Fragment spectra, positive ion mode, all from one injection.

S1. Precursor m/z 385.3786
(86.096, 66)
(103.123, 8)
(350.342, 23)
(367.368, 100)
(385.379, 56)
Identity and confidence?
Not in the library, but it fragments like 3-hydroxylauroyl cadaverine (CCCCCCCCCC(O)CC(=O)NCCCCCN) offset by +84.0939 = +C6H12. So [M+H]+ of C23H48N2O2. Most simply C6H12 more (longer chain), position undetermined. Treat the relationship as a lead only. Observed at 262 s.
Fragment ions: 385.379 C23H49N2O2+ (precursor) | 367.368 C23H47N2O+ | 350.342 C23H44NO+ | 103.123 C5H15N2+ | 86.096 C5H12N+

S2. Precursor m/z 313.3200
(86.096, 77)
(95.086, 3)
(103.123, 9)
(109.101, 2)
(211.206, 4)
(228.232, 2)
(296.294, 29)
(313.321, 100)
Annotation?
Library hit: CCCCCCCCCCCCCC(=O)NCCCCCN; C19H40N2O; [M+H]+. Chain isomers are possible. Observed at 272 s.
Fragment ions: 313.321 C19H41N2O+ (precursor) | 296.294 C19H38NO+ | 228.232 C14H30NO+ | 211.206 C14H27O+ | 109.101 C8H13+ | 103.123 C5H15N2+ | 95.086 C7H11+ | 86.096 C5H12N+

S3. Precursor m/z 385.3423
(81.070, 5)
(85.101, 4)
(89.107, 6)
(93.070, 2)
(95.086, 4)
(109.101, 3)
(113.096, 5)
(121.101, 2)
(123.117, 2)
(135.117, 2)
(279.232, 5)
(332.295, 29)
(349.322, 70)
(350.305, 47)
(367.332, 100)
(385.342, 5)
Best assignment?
C22H45N2O3+; most likely C22H44N2O3 as [M+H]+. No structure assigned. (p = 0.92). Observed at 195 s.
Fragment ions: 385.342 C22H45N2O3+ (precursor) | 367.332 C22H43N2O2+ | 350.305 C22H40NO2+ | 349.322 C22H41N2O+ | 332.295 C22H38NO+ | 113.096 C7H13O+ | 95.086 C7H11+ | 89.107 C4H13N2+ | 81.070 C6H9+

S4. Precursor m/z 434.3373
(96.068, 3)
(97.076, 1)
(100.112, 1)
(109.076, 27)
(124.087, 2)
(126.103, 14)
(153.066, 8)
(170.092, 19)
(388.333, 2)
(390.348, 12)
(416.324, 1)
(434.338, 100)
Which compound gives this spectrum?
C25H44N3O3+; most likely C25H43N3O3 as [M+H]+. No structure assigned. (p = 0.98). Observed at 301 s.
Fragment ions: 434.338 C25H44N3O3+ (precursor) | 390.348 C24H44N3O+ | 388.333 C24H42N3O+ | 170.092 C7H12N3O2+ | 153.066 C7H9N2O2+ | 126.103 C6H12N3+ | 124.087 C6H10N3+ | 109.076 C6H9N2+ | 100.112 C6H14N+ | 97.076 C5H9N2+

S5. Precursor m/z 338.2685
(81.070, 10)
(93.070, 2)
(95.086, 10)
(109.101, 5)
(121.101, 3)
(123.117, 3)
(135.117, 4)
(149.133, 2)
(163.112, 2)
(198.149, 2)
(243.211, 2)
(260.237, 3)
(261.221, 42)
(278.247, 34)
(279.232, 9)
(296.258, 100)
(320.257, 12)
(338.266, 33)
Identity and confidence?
The ion is C20H36NO3+. (p = 0.99). Observed at 243 s.
Fragment ions: 338.266 C20H36NO3+ (precursor) | 320.257 C20H34NO2+ | 296.258 C18H34NO2+ | 279.232 C18H31O2+ | 278.247 C18H32NO+ | 261.221 C18H29O+ | 109.101 C8H13+ | 95.086 C7H11+ | 81.070 C6H9+
Structure candidates for C20H35NO3 [M+H]+, most likely first: 2-acetamidooctadeca-9,12-dienoic acid, CCCCCC=CCC=CCCCCCCC(NC(C)=O)C(=O)O (0.25) | [(2S,3R,11E)-2-acetamidohexadeca-11,15-dien-3-yl] acetate, C=CCCC=CCCCCCCCC(OC(C)=O)C(C)NC(C)=O (0.12) | CC(=O)NCCCCCC=CCC=CCCCCCCCC(=O)O (in silico) (0.03) | not listed (0.60)

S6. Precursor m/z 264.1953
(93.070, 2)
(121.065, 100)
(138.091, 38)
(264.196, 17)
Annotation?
N-[2-(4-hydroxyphenyl)ethyl]octanamide, CCCCCCCC(=O)NCCc1ccc(O)cc1; C16H25NO2, [M+H]+. No standard was run. Class: Phenols. (p = 0.92). Observed at 242 s.
Fragment ions: 264.196 C16H26NO2+ (precursor) | 138.091 C8H12NO+ | 121.065 C8H9O+
Structure candidates for C16H25NO2 [M+H]+, most likely first: N-[2-(4-hydroxyphenyl)ethyl]octanamide, CCCCCCCC(=O)NCCc1ccc(O)cc1 (0.92) | not listed (0.08)

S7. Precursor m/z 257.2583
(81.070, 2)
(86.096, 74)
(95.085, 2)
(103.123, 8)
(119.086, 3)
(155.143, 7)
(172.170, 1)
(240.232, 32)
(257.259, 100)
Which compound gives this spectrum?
C15H32N2O, [M+H]+, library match (level 2). SMILES CCCCCCCCCC(=O)NCCCCCN A positional isomer or stereoisomer could give the same spectrum. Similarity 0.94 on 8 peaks. Observed at 206 s.
Fragment ions: 257.259 C15H33N2O+ (precursor) | 240.232 C15H30NO+ | 172.170 C10H22NO+ (piece *NC(=O)CCCCCCCCC) | 155.143 C10H19O+ (piece *C(=O)CCCCCCCCC) | 103.123 C5H15N2+ (piece *NCCCCCN) | 95.085 C7H11+ | 86.096 C5H12N+ (piece *CCCCCN) | 81.070 C6H9+

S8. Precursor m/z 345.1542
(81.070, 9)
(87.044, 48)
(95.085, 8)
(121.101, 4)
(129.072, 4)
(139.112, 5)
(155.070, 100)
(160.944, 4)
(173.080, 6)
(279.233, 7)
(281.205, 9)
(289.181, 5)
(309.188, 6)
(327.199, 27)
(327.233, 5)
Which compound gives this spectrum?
The ion is C16H25O8+. (p = 0.96). Observed at 224 s.
Fragment ions: 173.080 C8H13O4+ | 155.070 C8H11O3+ | 139.112 C9H15O+ | 121.101 C9H13+ | 95.085 C7H11+ | 87.044 C4H7O2+ | 81.070 C6H9+

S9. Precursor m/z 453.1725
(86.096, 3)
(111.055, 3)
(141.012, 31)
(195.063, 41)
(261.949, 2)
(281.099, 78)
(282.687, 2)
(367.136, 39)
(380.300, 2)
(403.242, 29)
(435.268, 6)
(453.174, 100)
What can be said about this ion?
C20H30NaO10+; most likely C20H30O10 as [M+Na]+. No structure assigned. (p = 0.94). Observed at 247 s.
Fragment ions: 453.174 C20H30NaO10+ (precursor) | 367.136 C16H24NaO8+ | 281.099 C12H18NaO6+ | 195.063 C8H12NaO4+
Structure candidates for C20H30O10 [M+Na]+, most likely first: CC1CC(=O)OC(C)CC(=O)OC(C)CC(=O)OC(C)CC(=O)OC(C)CC(=O)O1 (0.51) | CCC1OC(=O)C(CC)OC(=O)C(CC)OC(=O)C(CC)OC(=O)C(CC)OC1=O (0.04) | not listed (0.45)

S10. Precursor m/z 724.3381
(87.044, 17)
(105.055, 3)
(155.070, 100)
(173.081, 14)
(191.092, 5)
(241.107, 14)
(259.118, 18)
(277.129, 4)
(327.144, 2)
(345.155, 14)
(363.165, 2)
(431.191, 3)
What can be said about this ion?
C32H54NO17+; most likely C32H50O17 as [M+NH4]+. No structure assigned. Class: Carboxylic acids and derivatives. (p = 1.00). Observed at 259 s.
Fragment ions: 345.155 C16H25O8+ | 277.129 C12H21O7+ | 259.118 C12H19O6+ | 241.107 C12H17O5+ | 191.092 C8H15O5+ | 173.081 C8H13O4+ | 155.070 C8H11O3+ | 87.044 C4H7O2+
Structure candidates for C32H50O17 [M+NH4]+, most likely first: CC(O)CC(=O)OC(C)CC(=O)OC(C)CC(=O)OC(C)CC(=O)OC(C)CC(=O)OC(C)CC(=O)OC(C)CC(=O)OC(C)CC(=O)O (in silico) (0.24) | not listed (0.76)

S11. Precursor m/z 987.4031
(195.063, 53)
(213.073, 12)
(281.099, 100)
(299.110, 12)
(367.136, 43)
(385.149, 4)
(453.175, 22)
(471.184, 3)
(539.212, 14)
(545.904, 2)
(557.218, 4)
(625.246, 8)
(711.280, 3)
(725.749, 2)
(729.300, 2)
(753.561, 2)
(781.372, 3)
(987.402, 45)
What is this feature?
C44H68NaO23+; most likely C44H68O23 as [M+Na]+. No structure assigned. Class: Carboxylic acids and derivatives. (p = 0.95). Observed at 296 s.
Fragment ions: 987.402 C44H68NaO23+ (precursor) | 625.246 C28H42NaO14+ | 557.218 C24H38NaO13+ | 385.149 C18H25O9+ | 367.136 C16H24NaO8+ | 299.110 C12H20NaO7+ | 281.099 C12H18NaO6+ | 213.073 C8H14NaO5+ | 195.063 C8H12NaO4+
Structure candidates for C44H68O23 [M+Na]+, most likely first: CC(O)CC(=O)OC(C)CC(=O)OC(C)CC(=O)OC(C)CC(=O)OC(C)CC(=O)OC(C)CC(=O)OC(C)CC(=O)OC(C)CC(=O)OC(C)CC(=O)OC(C)CC(=O)OC(C)CC(=O)O (in silico) (0.22) | not listed (0.78)

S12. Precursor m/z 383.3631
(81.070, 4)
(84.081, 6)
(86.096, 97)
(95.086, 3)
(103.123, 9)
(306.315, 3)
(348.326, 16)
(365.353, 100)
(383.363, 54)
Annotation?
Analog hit: 3-hydroxytetradecanoyl cadaverine | CCCCCCCCCCCC(O)CC(=O)NCCCCCN | [M+H]+ | delta +54.0470 | +C4H6. So [M+H]+ of C23H46N2O2. The formula is firmer than the structure. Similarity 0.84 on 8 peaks. Observed at 246 s.
Fragment ions: 383.363 C23H47N2O2+ (precursor) | 365.353 C23H45N2O+ | 348.326 C23H42NO+ | 103.123 C5H15N2+ | 86.096 C5H12N+ | 84.081 C5H10N+ | 81.070 C6H9+

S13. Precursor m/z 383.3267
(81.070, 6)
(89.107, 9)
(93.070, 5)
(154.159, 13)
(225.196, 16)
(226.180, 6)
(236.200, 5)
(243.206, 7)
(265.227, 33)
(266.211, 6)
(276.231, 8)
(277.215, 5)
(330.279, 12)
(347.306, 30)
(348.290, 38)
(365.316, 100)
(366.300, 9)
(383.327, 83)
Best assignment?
C22H43N2O3+; most likely C22H42N2O3 as [M+H]+. No structure assigned. (p = 0.82). Observed at 207 s.
Fragment ions: 383.327 C22H43N2O3+ (precursor) | 366.300 C22H40NO3+ | 365.316 C22H41N2O2+ | 348.290 C22H38NO2+ | 347.306 C22H39N2O+ | 330.279 C22H36NO+ | 266.211 C16H28NO2+ | 265.227 C16H29N2O+ | 243.206 C13H27N2O2+ | 236.200 C15H26NO+ | 226.180 C13H24NO2+ | 225.196 C13H25N2O+ | 154.159 C10H20N+ | 93.070 C7H9+ | 89.107 C4H13N2+ | 81.070 C6H9+

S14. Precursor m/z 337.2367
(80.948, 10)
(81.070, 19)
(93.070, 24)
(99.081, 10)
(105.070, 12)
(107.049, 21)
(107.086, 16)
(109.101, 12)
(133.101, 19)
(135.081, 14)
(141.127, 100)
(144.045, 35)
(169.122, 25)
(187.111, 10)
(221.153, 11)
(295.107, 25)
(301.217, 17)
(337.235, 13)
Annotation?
The ion is C20H33O4+. (p = 0.99). Observed at 230 s.
Fragment ions: 337.235 C20H33O4+ (precursor) | 301.217 C20H29O2+ | 221.153 C14H21O2+ | 169.122 C10H17O2+ | 141.127 C9H17O+ | 135.081 C9H11O+ | 133.101 C10H13+ | 109.101 C8H13+ | 107.086 C8H11+ | 107.049 C7H7O+ | 105.070 C8H9+ | 99.081 C6H11O+ | 93.070 C7H9+ | 81.070 C6H9+

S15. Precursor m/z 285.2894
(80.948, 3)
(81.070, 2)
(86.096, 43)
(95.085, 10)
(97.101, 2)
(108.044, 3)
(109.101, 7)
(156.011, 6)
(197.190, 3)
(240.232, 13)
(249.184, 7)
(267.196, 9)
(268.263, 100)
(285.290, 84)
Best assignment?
C17H37N2O+; most likely C17H36N2O as [M+H]+. No structure assigned. (p = 0.81). Observed at 251 s.
Fragment ions: 285.290 C17H37N2O+ (precursor) | 268.263 C17H34NO+ | 240.232 C15H30NO+ | 109.101 C8H13+ | 95.085 C7H11+ | 86.096 C5H12N+

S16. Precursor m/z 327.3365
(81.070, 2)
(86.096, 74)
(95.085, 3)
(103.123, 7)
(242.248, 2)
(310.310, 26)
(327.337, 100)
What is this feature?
[M+H]+ of C20H42N2O: palmitoylputrescine, CCCCCCCCCCCCCCCC(=O)NCCCCN, or an isomer much like it. (p = 1.00). Observed at 283 s.
Fragment ions: 327.337 C20H43N2O+ (precursor) | 310.310 C20H40NO+ | 103.123 C5H15N2+ | 86.096 C5H12N+

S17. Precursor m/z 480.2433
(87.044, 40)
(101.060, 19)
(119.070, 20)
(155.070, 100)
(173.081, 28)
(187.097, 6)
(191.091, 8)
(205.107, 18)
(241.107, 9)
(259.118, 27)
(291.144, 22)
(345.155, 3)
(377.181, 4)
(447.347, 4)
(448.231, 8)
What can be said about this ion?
C21H38NO11+; most likely C21H34O11 as [M+NH4]+. No structure assigned. Class: Carboxylic acids and derivatives. (p = 0.99). Observed at 235 s.
Fragment ions: 291.144 C13H23O7+ | 259.118 C12H19O6+ | 241.107 C12H17O5+ | 205.107 C9H17O5+ | 191.091 C8H15O5+ | 187.097 C9H15O4+ | 173.081 C8H13O4+ | 155.070 C8H11O3+ | 119.070 C5H11O3+ | 101.060 C5H9O2+ | 87.044 C4H7O2+
Structure candidates for C21H34O11 [M+NH4]+, most likely first: COC(=O)CC(C)OC(=O)CC(C)OC(=O)CC(C)OC(=O)CC(C)OC(=O)CC(C)O (in silico) (0.18) | not listed (0.82)

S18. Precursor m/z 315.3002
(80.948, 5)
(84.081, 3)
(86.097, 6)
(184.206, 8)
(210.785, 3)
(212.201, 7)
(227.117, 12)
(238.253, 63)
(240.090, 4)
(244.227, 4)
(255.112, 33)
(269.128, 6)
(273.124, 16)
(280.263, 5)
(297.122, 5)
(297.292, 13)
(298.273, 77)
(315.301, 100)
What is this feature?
The ion is C18H39N2O2+. (p = 0.93). Observed at 202 s.
Fragment ions: 315.301 C18H39N2O2+ (precursor) | 298.273 C18H36NO2+ | 280.263 C18H34NO+ | 244.227 C14H30NO2+ | 238.253 C16H32N+ | 212.201 C13H26NO+ | 184.206 C12H26N+ | 86.097 C5H12N+

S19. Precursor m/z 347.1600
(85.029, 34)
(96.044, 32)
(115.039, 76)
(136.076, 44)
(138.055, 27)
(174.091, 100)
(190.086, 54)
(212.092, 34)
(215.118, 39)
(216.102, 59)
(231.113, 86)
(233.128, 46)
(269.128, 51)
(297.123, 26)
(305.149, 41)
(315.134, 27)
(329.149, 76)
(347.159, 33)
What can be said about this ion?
C18H23N2O5+; most likely C18H22N2O5 as [M+H]+. No structure assigned. (p = 0.86). Observed at 198 s.
Fragment ions: 347.159 C18H23N2O5+ (precursor) | 329.149 C18H21N2O4+ | 315.134 C17H19N2O4+ | 305.149 C16H21N2O4+ | 297.123 C17H17N2O3+ | 269.128 C16H17N2O2+ | 233.128 C13H17N2O2+ | 231.113 C13H15N2O2+ | 216.102 C13H14NO2+ | 215.118 C13H15N2O+ | 212.092 C10H14NO4+ | 190.086 C11H12NO2+ | 174.091 C11H12NO+ | 138.055 C7H8NO2+ | 136.076 C8H10NO+ | 115.039 C5H7O3+ | 96.044 C5H6NO+ | 85.029 C4H5O2+

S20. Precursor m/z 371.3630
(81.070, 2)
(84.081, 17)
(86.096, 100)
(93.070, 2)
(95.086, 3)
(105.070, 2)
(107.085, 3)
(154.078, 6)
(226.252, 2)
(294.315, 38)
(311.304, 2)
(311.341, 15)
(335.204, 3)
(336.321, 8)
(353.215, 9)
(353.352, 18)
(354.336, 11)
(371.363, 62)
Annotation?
C22H47N2O2+; most likely C22H46N2O2 as [M+H]+. No structure assigned. (p = 0.97). Observed at 246 s.
Fragment ions: 371.363 C22H47N2O2+ (precursor) | 354.336 C22H44NO2+ | 353.352 C22H45N2O+ | 311.341 C20H43N2+ | 294.315 C20H40N+ | 86.096 C5H12N+ | 84.081 C5H10N+
Structure candidates for C22H46N2O2 [M+H]+, most likely first: CCCCCCCCCCCCCCC(O)CC(=O)NCCCCCN (in silico) (0.13) | CCCCCCCCCCCCCCCC(O)CC(=O)NCCCCN (in silico) (0.04) | CCCCCCCCCCCCCCCCC(O)CC(=O)NCCCN (in silico) (0.04) | CCCCCCC(O)CCCCCCCCCCC(=O)NCCCCN (in silico) (0.03) | not listed (0.76)

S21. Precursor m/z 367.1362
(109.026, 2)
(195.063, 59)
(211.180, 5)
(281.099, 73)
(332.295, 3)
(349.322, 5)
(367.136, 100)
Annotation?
The ion is C16H24NaO8+. (p = 0.97). Observed at 224 s.
Fragment ions: 367.136 C16H24NaO8+ (precursor) | 281.099 C12H18NaO6+ | 195.063 C8H12NaO4+

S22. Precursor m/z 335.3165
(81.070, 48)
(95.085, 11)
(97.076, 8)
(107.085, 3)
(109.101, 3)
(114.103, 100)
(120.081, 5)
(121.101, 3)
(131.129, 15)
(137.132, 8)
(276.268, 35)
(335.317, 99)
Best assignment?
The ion is C20H39N4+. (p = 0.97). Observed at 205 s.
Fragment ions: 335.317 C20H39N4+ (precursor) | 276.268 C19H34N+ | 137.132 C10H17+ | 131.129 C5H15N4+ | 120.081 C8H10N+ | 114.103 C5H12N3+ | 97.076 C5H9N2+ | 95.085 C7H11+ | 81.070 C6H9+

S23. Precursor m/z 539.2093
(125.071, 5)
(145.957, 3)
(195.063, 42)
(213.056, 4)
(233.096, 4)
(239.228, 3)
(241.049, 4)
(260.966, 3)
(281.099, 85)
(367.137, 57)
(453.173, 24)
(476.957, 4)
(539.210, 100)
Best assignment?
The ion is C24H36NaO12+. (p = 1.00). Observed at 266 s.
Fragment ions: 539.210 C24H36NaO12+ (precursor) | 453.173 C20H30NaO10+ | 281.099 C12H18NaO6+ | 241.049 C14H9O4+ | 233.096 C17H13O+ | 195.063 C8H12NaO4+

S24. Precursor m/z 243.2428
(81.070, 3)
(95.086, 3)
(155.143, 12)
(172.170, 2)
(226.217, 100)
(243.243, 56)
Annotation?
C14H31N2O+; most likely C14H30N2O as [M+H]+. No structure assigned. Class: Fatty Acyls. (p = 0.99). Observed at 199 s.
Fragment ions: 243.243 C14H31N2O+ (precursor) | 226.217 C14H28NO+ | 155.143 C10H19O+
Structure candidates for C14H30N2O [M+H]+, most likely first: N-(4-aminobutyl)decanamide, CCCCCCCCCC(=O)NCCCCN (in silico) (0.10) | not listed (0.90)

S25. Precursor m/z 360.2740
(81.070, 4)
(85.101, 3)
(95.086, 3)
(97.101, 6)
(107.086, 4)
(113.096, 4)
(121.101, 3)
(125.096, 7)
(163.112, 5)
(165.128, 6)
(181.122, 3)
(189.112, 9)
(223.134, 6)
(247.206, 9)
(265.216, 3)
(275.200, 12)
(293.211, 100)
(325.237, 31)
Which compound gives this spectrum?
C19H38NO5+; most likely C19H34O5 as [M+NH4]+. No structure assigned. (p = 0.95). Observed at 294 s.
Fragment ions: 325.237 C19H33O4+ | 293.211 C18H29O3+ | 275.200 C18H27O2+ | 247.206 C17H27O+ | 189.112 C9H17O4+ | 165.128 C11H17O+ | 163.112 C11H15O+ | 125.096 C8H13O+ | 113.096 C7H13O+ | 107.086 C8H11+ | 97.101 C7H13+ | 81.070 C6H9+

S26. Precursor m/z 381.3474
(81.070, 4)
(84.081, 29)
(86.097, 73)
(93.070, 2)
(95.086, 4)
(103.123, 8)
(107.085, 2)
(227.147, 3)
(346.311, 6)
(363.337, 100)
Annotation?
C23H45N2O2+; most likely C23H44N2O2 as [M+H]+. No structure assigned. (p = 0.70). Observed at 237 s.
Fragment ions: 363.337 C23H43N2O+ | 346.311 C23H40NO+ | 103.123 C5H15N2+ | 86.097 C5H12N+ | 84.081 C5H10N+

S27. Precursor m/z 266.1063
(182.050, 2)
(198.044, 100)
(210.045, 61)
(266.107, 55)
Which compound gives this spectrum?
C11H16N5OS+; most likely C11H15N5OS as [M+H]+. No structure assigned. Class: Imidazopyrimidines. (p = 0.97). Observed at 210 s.
Fragment ions: 266.107 C11H16N5OS+ (precursor) | 210.045 C7H8N5OS+ | 198.044 C6H8N5OS+
Structure candidates for C11H15N5OS [M+H]+, most likely first: CSc1nc(NCC=C(C)C)c2[nH]c(=O)[nH]c2n1 (in silico) (0.14) | not listed (0.86)

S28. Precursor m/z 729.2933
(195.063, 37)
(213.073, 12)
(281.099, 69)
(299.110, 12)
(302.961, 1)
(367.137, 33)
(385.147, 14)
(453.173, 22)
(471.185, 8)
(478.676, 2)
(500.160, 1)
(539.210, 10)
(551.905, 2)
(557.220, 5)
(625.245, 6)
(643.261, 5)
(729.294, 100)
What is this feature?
C32H50NaO17+; most likely C32H50O17 as [M+Na]+. No structure assigned. Class: Carboxylic acids and derivatives. (p = 1.00). Observed at 259 s.
Fragment ions: 729.294 C32H50NaO17+ (precursor) | 643.261 C30H43O15+ | 625.245 C28H42NaO14+ | 557.220 C24H38NaO13+ | 385.147 C16H26NaO9+ | 367.137 C16H24NaO8+ | 299.110 C12H20NaO7+ | 281.099 C12H18NaO6+ | 213.073 C8H14NaO5+ | 195.063 C8H12NaO4+
Structure candidates for C32H50O17 [M+Na]+, most likely first: CC(O)CC(=O)OC(C)CC(=O)OC(C)CC(=O)OC(C)CC(=O)OC(C)CC(=O)OC(C)CC(=O)OC(C)CC(=O)OC(C)CC(=O)O (in silico) (0.23) | not listed (0.77)

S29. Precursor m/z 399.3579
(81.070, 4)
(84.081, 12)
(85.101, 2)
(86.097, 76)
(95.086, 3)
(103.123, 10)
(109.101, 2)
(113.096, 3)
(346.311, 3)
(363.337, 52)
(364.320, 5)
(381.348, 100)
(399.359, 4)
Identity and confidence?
C23H47N2O3+; most likely C23H46N2O3 as [M+H]+. No structure assigned. Class: Fatty Acyls. (p = 0.96). Observed at 199 s.
Fragment ions: 399.359 C23H47N2O3+ (precursor) | 381.348 C23H45N2O2+ | 364.320 C23H42NO2+ | 363.337 C23H43N2O+ | 103.123 C5H15N2+ | 86.097 C5H12N+ | 84.081 C5H10N+

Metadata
Organism: Homo sapiens
Instrument: Q Exactive
Method: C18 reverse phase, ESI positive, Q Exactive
Clinical group: no disease reported
Material: tooth powder
Extract: methanol-water (1:1)
Data set: phase2 1000 teeth
